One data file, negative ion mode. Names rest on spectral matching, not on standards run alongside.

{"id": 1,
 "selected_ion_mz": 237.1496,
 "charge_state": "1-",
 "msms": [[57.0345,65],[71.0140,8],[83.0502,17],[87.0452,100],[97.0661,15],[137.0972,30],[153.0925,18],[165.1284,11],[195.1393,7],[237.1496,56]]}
Likely formula C14H22O3 ([M-H]-, ion C14H21O3-). Estimated probability 0.99. Energy setting: 27.5.
Fragment ions: 237.1496 = precursor; 195.1393 = C12H19O2- (loss of C2H2O); 165.1284 = C11H17O- (loss of C3H4O2); 153.0925 = C9H13O2- (loss of C5H8O); 137.0972 = C9H13O- (loss of C5H8O2); 97.0661 = C6H9O- (loss of C8H12O2); 87.0452 = C4H7O2- (loss of C10H14O); 83.0502 = C5H7O- (loss of C9H14O2); 71.0140 = C3H3O2- (loss of C11H18O); 57.0345 = C3H5O- (loss of C11H16O2)

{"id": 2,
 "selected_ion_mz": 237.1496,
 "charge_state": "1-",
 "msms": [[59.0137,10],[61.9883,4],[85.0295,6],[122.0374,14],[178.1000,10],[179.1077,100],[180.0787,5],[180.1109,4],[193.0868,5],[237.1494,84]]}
Likely formula C14H22O3 ([M-H]-, ion C14H21O3-). Estimated probability 0.98. Energy setting: 27.5.
Possible structures for C14H22O3 [M-H]- (probability): 2-tert-butyl-5-(2-hydroxy-2-methylpropyl)benzene-1,4-diol, CC(C)(O)Cc1cc(O)c(C(C)(C)C)cc1O, p=0.10; other, p=0.90
Fragment ions: 237.1494 = precursor; 193.0868 = C11H13O3- (loss of C3H8); 179.1077 = C11H15O2- (loss of C3H6O); 122.0374 = C7H6O2-•; 85.0295 = C4H5O2- (loss of C10H16O); 59.0137 = C2H3O2- (loss of C12H18O)

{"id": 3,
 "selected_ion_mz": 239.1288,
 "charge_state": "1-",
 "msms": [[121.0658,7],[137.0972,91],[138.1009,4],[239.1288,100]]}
The ion is C13H19O4-. Estimated probability 1.00. Energy setting: 27.5.
Fragment ions: 239.1288 = precursor; 137.0972 = C9H13O- (loss of C4H6O3); 121.0658 = C8H9O- (loss of C5H10O3)

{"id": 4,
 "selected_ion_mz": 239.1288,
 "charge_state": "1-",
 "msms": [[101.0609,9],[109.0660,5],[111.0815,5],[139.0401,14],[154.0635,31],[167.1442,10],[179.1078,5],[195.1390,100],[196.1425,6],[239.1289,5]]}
The ion is C13H19O4-. Estimated probability 0.99. Energy setting: 27.5.
Fragment ions: 239.1289 = precursor; 195.1390 = C12H19O2- (loss of CO2); 179.1078 = C11H15O2- (loss of C2H4O2); 167.1442 = C11H19O- (loss of C2O3); 154.0635 = C8H10O3-•; 139.0401 = C7H7O3- (loss of C6H12O); 111.0815 = C7H11O- (loss of C6H8O3); 109.0660 = C7H9O- (loss of C6H10O3); 101.0609 = C5H9O2- (loss of C8H10O2)

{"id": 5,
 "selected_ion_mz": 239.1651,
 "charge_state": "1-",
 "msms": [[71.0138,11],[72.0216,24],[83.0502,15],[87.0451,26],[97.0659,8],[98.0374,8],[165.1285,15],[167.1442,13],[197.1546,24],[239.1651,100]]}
The ion is C14H23O3-. Estimated probability 1.00. Energy setting: 27.5.
Fragment ions: 239.1651 = precursor; 197.1546 = C12H21O2- (loss of C2H2O); 167.1442 = C11H19O- (loss of C3H4O2); 165.1285 = C11H17O- (loss of C3H6O2); 97.0659 = C6H9O- (loss of C8H14O2); 87.0451 = C4H7O2- (loss of C10H16O); 83.0502 = C5H7O- (loss of C9H16O2); 71.0138 = C3H3O2- (loss of C11H20O)

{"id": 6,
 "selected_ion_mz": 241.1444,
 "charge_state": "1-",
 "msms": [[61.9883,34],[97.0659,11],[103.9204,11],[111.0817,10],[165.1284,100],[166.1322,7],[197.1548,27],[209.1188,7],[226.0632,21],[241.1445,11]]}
The ion is C13H21O4-. Estimated probability 1.00. Energy setting: 27.5.
Fragment ions: 241.1445 = precursor; 209.1188 = C12H17O3- (loss of CH4O); 197.1548 = C12H21O2- (loss of CO2); 165.1284 = C11H17O- (loss of C2H4O3); 111.0817 = C7H11O- (loss of C6H10O3); 97.0659 = C6H9O- (loss of C7H12O3)

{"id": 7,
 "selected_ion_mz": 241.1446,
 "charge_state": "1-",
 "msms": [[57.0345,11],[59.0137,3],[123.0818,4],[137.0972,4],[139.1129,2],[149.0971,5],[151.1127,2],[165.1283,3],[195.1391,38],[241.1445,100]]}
The ion is C13H21O4-. Estimated probability 1.00. Energy setting: 27.5.
Fragment ions: 241.1445 = precursor; 195.1391 = C12H19O2- (loss of CH2O2); 165.1283 = C11H17O- (loss of C2H4O3); 151.1127 = C10H15O- (loss of C3H6O3); 149.0971 = C10H13O- (loss of C3H8O3); 139.1129 = C9H15O- (loss of C4H6O3); 137.0972 = C9H13O- (loss of C4H8O3); 123.0818 = C8H11O- (loss of C5H10O3); 59.0137 = C2H3O2- (loss of C11H18O2); 57.0345 = C3H5O- (loss of C10H16O3)

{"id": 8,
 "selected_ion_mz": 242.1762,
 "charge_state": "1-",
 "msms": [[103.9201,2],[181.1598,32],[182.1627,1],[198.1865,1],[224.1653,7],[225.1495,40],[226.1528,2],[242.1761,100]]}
The ion is C13H24NO3-. Likely class: Fatty Acyls. Estimated probability 1.00. Energy setting: 27.5.
Fragment ions: 242.1761 = precursor; 225.1495 = C13H21O3- (loss of NH3); 224.1653 = C13H22NO2- (loss of H2O); 181.1598 = C12H21O- (loss of CH3NO2)

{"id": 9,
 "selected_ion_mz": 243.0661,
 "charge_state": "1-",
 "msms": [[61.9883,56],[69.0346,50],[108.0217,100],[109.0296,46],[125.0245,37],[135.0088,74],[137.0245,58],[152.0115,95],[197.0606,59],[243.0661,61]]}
The ion is C14H11O4-. Likely class: Benzene and substituted derivatives. Estimated probability 1.00. Energy setting: 27.5.
Fragment ions: 243.0661 = precursor; 197.0606 = C13H9O2- (loss of CH2O2); 152.0115 = C7H4O4-•; 137.0245 = C7H5O3- (loss of C7H6O); 125.0245 = C6H5O3- (loss of C8H6O); 109.0296 = C6H5O2- (loss of C8H6O2); 108.0217 = C6H4O2-•; 69.0346 = C4H5O- (loss of C10H6O3)

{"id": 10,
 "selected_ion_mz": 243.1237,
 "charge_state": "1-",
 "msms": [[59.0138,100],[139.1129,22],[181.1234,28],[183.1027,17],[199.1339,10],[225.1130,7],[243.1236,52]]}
The ion is C12H19O5-. Estimated probability 1.00. Energy setting: 27.5.
Fragment ions: 243.1236 = precursor; 225.1130 = C12H17O4- (loss of H2O); 199.1339 = C11H19O3- (loss of CO2); 183.1027 = C10H15O3- (loss of C2H4O2); 181.1234 = C11H17O2- (loss of CH2O3); 139.1129 = C9H15O- (loss of C3H4O4); 59.0138 = C2H3O2- (loss of C10H16O3)

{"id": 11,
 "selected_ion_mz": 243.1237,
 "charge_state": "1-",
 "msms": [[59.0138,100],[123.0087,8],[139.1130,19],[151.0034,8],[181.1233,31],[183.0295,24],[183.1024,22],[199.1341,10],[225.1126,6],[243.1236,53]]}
The ion is C12H19O5-. Estimated probability 1.00. Energy setting: 27.5.
Fragment ions: 243.1236 = precursor; 225.1126 = C12H17O4- (loss of H2O); 199.1341 = C11H19O3- (loss of CO2); 183.1024 = C10H15O3- (loss of C2H4O2); 181.1233 = C11H17O2- (loss of CH2O3); 139.1130 = C9H15O- (loss of C3H4O4); 59.0138 = C2H3O2- (loss of C10H16O3)

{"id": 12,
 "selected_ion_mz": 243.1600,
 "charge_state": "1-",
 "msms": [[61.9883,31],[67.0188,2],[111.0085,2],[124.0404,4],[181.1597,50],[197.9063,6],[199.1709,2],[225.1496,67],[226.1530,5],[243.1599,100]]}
The ion is C13H23O4-. Likely class: Fatty Acyls. Estimated probability 1.00. Energy setting: 27.5.
Fragment ions: 243.1599 = precursor; 225.1496 = C13H21O3- (loss of H2O); 181.1597 = C12H21O- (loss of CH2O3)

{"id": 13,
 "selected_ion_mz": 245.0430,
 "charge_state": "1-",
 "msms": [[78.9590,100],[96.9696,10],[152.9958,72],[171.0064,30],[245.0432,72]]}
The ion is C6H14O8P-. Estimated probability 1.00. Energy setting: 27.5.
Fragment ions: 245.0432 = precursor; 171.0064 = C3H8O6P- (loss of C3H6O2); 152.9958 = C3H6O5P- (loss of C3H8O3); 96.9696 = H2O4P- (loss of C6H12O4); 78.9590 = O3P- (loss of C6H14O5)

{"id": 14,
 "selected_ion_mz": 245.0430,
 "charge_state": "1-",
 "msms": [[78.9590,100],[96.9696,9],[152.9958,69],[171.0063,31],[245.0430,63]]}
The ion is C6H14O8P-. Estimated probability 1.00. Energy setting: 27.5.
Fragment ions: 245.0430 = precursor; 171.0063 = C3H8O6P- (loss of C3H6O2); 152.9958 = C3H6O5P- (loss of C3H8O3); 96.9696 = H2O4P- (loss of C6H12O4); 78.9590 = O3P- (loss of C6H14O5)

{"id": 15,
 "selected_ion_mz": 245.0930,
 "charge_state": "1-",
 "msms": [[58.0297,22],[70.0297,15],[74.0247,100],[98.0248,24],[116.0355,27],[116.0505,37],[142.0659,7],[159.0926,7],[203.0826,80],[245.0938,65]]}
Level 2: N-Acetyltryptophan | C13H14N2O3 | [M-H]- | CC(=O)NC(Cc1c[nH]c2ccccc12)C(=O)O. Belongs to Organic acids and derivatives / Carboxylic acids and derivatives. Energy setting: 27.5.
Fragment ions: 245.0938 = precursor; 203.0826 = C11H11N2O2- (loss of C2H2O); 159.0926 = C10H11N2- (loss of C3H2O3); 142.0659 = C10H8N- (loss of C3H5NO3); 116.0505 = C8H6N- (piece *c1c[nH]c2ccccc12); 116.0355 = C4H6NO3- (piece *C(NC(C)=O)C(=O)O); 98.0248 = C4H4NO2- (loss of C9H9NO); 74.0247 = C2H4NO2- glycinate; 70.0297 = C3H4NO- (loss of C10H9NO2); 58.0297 = C2H4NO- (loss of C11H9NO2)

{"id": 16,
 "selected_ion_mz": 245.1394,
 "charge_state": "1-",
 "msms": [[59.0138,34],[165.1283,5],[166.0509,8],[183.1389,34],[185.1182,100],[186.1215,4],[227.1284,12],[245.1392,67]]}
The ion is C12H21O5-. Likely class: Hydroxy acids and derivatives. Estimated probability 1.00. Energy setting: 27.5.
Fragment ions: 245.1392 = precursor; 227.1284 = C12H19O4- (loss of H2O); 185.1182 = C10H17O3- (loss of C2H4O2); 183.1389 = C11H19O2- (loss of CH2O3); 165.1283 = C11H17O- (loss of CH4O4); 59.0138 = C2H3O2- (loss of C10H18O3)

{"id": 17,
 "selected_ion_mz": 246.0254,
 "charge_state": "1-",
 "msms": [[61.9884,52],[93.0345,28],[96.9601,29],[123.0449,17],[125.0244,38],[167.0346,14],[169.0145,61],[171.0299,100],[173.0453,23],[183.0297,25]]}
Precursor ion composition C8H8NO8-; no structure assigned. Energy setting: 27.5.
Fragment ions: 171.0299 = C7H7O5- (loss of CHNO3); 169.0145 = C7H5O5- (loss of CH3NO3); 125.0244 = C6H5O3- (loss of C2H3NO5); 93.0345 = C6H5O- (loss of C2H3NO7)

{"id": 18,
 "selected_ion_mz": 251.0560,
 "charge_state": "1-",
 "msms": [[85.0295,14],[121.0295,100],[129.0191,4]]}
Likely formula C12H12O6 ([M-H]-, ion C12H11O6-). Likely class: Benzene and substituted derivatives. Estimated probability 0.97. Energy setting: 27.5.
Possible structures for C12H12O6 [M-H]- (probability): O=C(O)CCC(OC(=O)c1ccccc1)C(=O)O (in silico), p=0.15; other, p=0.85
Fragment ions: 121.0295 = C7H5O2- (loss of C5H6O4); 85.0295 = C4H5O2- (loss of C8H6O4)

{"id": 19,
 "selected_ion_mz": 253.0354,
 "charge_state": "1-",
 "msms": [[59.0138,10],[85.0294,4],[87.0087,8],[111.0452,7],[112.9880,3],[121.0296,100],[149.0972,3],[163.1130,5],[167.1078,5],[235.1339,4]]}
Likely formula C11H10O7 ([M-H]-, ion C11H9O7-). Likely class: Benzene and substituted derivatives. Estimated probability 0.97. Energy setting: 27.5.
Possible structures for C11H10O7 [M-H]- (probability): Benzoyl meso-tartaric acid, O=C(OC(C(=O)O)C(O)C(=O)O)c1ccccc1, p=0.40; 4-benzoyloxy-2,3-dihydroxy-4-oxobutanoic acid, O=C(OC(=O)C(O)C(O)C(=O)O)c1ccccc1, p=0.04; other, p=0.56
Fragment ions: 121.0296 = C7H5O2- (loss of C4H4O5); 87.0087 = C3H3O3- (loss of C8H6O4); 59.0138 = C2H3O2- (loss of C9H6O5)

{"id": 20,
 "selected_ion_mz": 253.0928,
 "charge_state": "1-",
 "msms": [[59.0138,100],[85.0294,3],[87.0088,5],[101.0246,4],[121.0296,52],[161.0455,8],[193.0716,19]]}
Likely formula C7H14O6 ([M+CH3COO]-, ion C9H17O8-). Likely class: Organooxygen compounds. Estimated probability 0.94. Energy setting: 27.5.
Fragment ions: 193.0716 = C7H13O6- (loss of C2H4O2); 161.0455 = C6H9O5- (loss of C3H8O3); 121.0296 = C7H5O2- (loss of C2H12O6); 87.0088 = C3H3O3- (loss of C6H14O5); 59.0138 = C2H3O2- (loss of C7H14O6)

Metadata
Organism listed for the study: Calliandra haematocephala
Mass spectrometer: Q Exactive
Dataset: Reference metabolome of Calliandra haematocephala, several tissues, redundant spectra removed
